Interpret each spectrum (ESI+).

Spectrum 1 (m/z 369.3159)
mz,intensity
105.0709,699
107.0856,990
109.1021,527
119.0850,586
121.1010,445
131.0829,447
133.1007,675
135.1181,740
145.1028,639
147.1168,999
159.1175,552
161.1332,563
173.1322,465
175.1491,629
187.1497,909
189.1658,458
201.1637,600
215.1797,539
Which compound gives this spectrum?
The ion is C26H41O+. Retention 7.2 min.
Peak assignments: 215.1797: C16H23+; 201.1637: C15H21+; 175.1491: C13H19+; 173.1322: C13H17+; 161.1332: C12H17+; 159.1175: C12H15+; 147.1168: C11H15+; 133.1007: C10H13+; 121.1010: C9H13+; 119.0850: C9H11+; 109.1021: C8H13+; 107.0856: C8H11+; 105.0709: C8H9+

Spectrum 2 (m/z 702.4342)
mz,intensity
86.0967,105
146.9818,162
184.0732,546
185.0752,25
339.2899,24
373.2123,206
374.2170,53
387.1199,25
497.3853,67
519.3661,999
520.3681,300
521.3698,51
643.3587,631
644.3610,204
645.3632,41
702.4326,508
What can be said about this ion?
Likely formula C34H66NO10P ([M+Na]+, ion C34H66NNaO10P+). Class: Glycerophospholipids. Retention 8.1 min.
Peak assignments: 702.4326: C34H66NNaO10P+ (precursor); 643.3587: C31H57NaO10P+; 146.9818: C2H5NaO4P+; 86.0967: C5H12N+

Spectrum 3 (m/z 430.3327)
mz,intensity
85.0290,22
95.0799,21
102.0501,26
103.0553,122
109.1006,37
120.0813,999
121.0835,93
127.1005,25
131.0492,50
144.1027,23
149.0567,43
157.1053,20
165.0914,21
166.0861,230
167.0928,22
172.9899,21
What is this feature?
Likely formula C27H43NO3 ([M+H]+, ion C27H44NO3+). Class: Carboxylic acids and derivatives. Retention 8.7 min.
Peak assignments: 166.0861: C9H12NO2+; 131.0492: C9H7O+; 120.0813: C8H10N+; 103.0553: C8H7+

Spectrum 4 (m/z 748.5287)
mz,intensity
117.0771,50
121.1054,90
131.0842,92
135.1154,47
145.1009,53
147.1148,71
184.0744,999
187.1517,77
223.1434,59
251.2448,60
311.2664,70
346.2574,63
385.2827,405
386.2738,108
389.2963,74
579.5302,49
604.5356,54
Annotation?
Tentative composition C43H75NO7P+. Class: Glycerophospholipids. Retention 9.9 min.
Peak assignments: 223.1434: C10H24O3P+; 145.1009: C11H13+; 135.1154: C10H15+; 131.0842: C10H11+

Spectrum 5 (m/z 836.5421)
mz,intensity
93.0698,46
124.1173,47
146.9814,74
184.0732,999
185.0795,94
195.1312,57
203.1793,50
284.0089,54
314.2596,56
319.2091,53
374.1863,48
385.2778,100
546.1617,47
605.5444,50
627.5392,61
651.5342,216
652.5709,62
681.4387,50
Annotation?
Likely formula C46H78NO10P ([M+H]+, ion C46H79NO10P+). Retention 9.9 min.
Peak assignments: 319.2091: C16H31O6+; 203.1793: C15H23+; 184.0732: C5H15NO4P+; 93.0698: C7H9+

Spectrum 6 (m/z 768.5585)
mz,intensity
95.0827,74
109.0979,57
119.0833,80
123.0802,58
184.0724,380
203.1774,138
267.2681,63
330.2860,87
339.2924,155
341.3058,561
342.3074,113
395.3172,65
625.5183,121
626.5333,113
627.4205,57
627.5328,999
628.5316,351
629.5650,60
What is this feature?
The ion is C43H79NO8P+. Class: Glycerophospholipids. Retention 10.7 min.
Peak assignments: 628.5316: C40H70NO4+; 627.5328: C41H71O4+; 341.3058: C21H41O3+; 267.2681: C18H35O+; 203.1774: C15H23+; 184.0724: C5H15NO4P+; 123.0802: C8H11O+

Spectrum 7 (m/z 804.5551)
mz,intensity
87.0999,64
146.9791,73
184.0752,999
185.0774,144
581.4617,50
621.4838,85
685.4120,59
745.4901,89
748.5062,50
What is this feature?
Likely formula C46H78NO8P ([M+H]+, ion C46H79NO8P+). Class: Glycerophospholipids. Retention 12.0 min.
Peak assignments: 184.0752: C12H10NO+

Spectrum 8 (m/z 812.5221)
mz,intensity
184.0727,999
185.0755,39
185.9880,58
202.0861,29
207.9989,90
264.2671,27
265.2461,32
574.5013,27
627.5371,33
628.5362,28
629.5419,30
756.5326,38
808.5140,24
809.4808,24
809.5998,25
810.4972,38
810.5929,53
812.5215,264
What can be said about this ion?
The ion is C45H76NNaO8P+. Class: Glycerophospholipids. This ion alone may not settle the call. Retention 13.1 min.

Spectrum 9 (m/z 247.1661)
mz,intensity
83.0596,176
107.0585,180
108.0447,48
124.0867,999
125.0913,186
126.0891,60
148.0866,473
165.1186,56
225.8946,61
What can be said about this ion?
Tentative composition C12H19N6+. Retention 13.3 min.
Peak assignments: 148.0866: C8H10N3+; 124.0867: C6H10N3+; 83.0596: C4H7N2+

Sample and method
Organism or sample type: Mus musculus
Instrument: maXis
Run details: material: gall bladder; extract: methanol-water (7:3); background: antibiotic treated (ampicillin, vancomycin, neomycin, metronidazole); treatment: gavage of phenylalanocholic, leucocholic and tyrosocholic acid mix; method: C18 reverse phase, ESI positive, maXis Impact HD; health: healthy
Title: Antibiotic Mice All Tissue
